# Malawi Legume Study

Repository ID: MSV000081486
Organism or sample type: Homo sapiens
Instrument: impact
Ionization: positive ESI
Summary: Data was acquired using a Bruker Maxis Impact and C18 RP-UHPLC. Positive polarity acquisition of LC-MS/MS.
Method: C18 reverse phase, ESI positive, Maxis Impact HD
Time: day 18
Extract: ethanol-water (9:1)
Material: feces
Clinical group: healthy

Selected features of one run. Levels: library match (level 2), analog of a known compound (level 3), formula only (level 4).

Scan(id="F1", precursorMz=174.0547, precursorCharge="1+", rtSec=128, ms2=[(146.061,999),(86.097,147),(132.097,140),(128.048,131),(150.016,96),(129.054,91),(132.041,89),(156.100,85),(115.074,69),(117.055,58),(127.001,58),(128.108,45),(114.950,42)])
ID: C10H8NO2+; most likely C10H7NO2 as [M+H]+. No structure assigned. Confidence 0.91.
Peak formulas, by exact mass: m/z 146.061 C9H8NO+ (CO lost)

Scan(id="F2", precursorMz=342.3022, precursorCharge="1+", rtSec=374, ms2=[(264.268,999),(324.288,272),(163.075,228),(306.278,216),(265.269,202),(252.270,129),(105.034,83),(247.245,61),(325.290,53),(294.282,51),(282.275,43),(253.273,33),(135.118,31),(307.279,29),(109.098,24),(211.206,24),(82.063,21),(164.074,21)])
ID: C20H39NO3, [M+H]+: Cer 18:1;O2/2:0 or an isomer (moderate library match). Class: ceramide.
Peak formulas, by exact mass: m/z 135.118 C10H15+; m/z 211.206 C14H27O+ (C6H13NO2 lost); m/z 252.270 C17H34N+ (C3H6O3 lost); m/z 264.268 C18H34N+ (C2H6O3 lost); m/z 306.278 C20H36NO+ (2 H2O lost); m/z 324.288 C20H38NO2+ (H2O lost)

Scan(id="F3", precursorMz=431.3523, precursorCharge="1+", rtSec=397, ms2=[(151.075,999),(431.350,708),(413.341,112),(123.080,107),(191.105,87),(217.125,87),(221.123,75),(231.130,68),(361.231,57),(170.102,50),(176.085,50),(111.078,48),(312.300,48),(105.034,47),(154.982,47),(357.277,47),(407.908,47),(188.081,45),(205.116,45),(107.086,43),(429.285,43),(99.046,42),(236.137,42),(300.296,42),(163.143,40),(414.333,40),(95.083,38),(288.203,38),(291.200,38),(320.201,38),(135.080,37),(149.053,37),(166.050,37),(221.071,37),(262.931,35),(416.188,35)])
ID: Ion formula C28H47O3+; adduct and structure open. Confidence 0.93.
Peak formulas, by exact mass: m/z 105.034 C7H5O+; m/z 107.086 C8H11+; m/z 123.080 C8H11O+; m/z 151.075 C9H11O2+; m/z 357.277 C24H37O2+ (C4H10O lost); m/z 413.341 C28H45O2+ (H2O lost); m/z 431.350 C28H47O3+ precursor

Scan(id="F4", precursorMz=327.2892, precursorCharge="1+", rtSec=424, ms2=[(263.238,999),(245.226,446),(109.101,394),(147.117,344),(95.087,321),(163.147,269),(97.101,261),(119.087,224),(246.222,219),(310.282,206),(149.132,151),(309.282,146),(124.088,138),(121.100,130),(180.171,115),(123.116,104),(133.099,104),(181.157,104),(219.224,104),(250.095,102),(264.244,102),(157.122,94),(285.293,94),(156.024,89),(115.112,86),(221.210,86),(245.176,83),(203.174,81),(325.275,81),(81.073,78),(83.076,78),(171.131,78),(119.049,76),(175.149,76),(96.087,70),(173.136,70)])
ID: Ion formula C20H39O3+; adduct and structure open. Confidence 0.98.
Peak formulas, by exact mass: m/z 95.087 C7H11+; m/z 97.101 C7H13+; m/z 109.101 C8H13+; m/z 115.112 C7H15O+; m/z 121.100 C9H13+; m/z 123.116 C9H15+; m/z 147.117 C11H15+ (C9H24O3 lost); m/z 149.132 C11H17+ (C9H22O3 lost); m/z 157.122 C9H17O2+ (C11H22O lost); m/z 163.147 C12H19+ (C8H20O3 lost); m/z 175.149 C13H19+ (C7H20O3 lost); m/z 245.226 C18H29+ (C2H10O3 lost); m/z 263.238 C18H31O+ (C2H8O2 lost)

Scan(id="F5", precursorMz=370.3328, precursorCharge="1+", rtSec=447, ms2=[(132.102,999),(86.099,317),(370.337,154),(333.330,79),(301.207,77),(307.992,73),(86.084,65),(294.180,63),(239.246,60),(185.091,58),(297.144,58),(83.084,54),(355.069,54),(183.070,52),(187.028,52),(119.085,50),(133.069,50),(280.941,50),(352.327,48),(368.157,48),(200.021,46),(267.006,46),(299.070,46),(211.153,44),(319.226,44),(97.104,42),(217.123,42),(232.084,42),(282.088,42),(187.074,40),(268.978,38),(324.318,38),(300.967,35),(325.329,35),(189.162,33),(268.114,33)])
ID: Ion formula C22H44NO3+; adduct and structure open. Confidence 0.99.
Peak formulas, by exact mass: m/z 119.085 C9H11+; m/z 132.102 C6H14NO2+
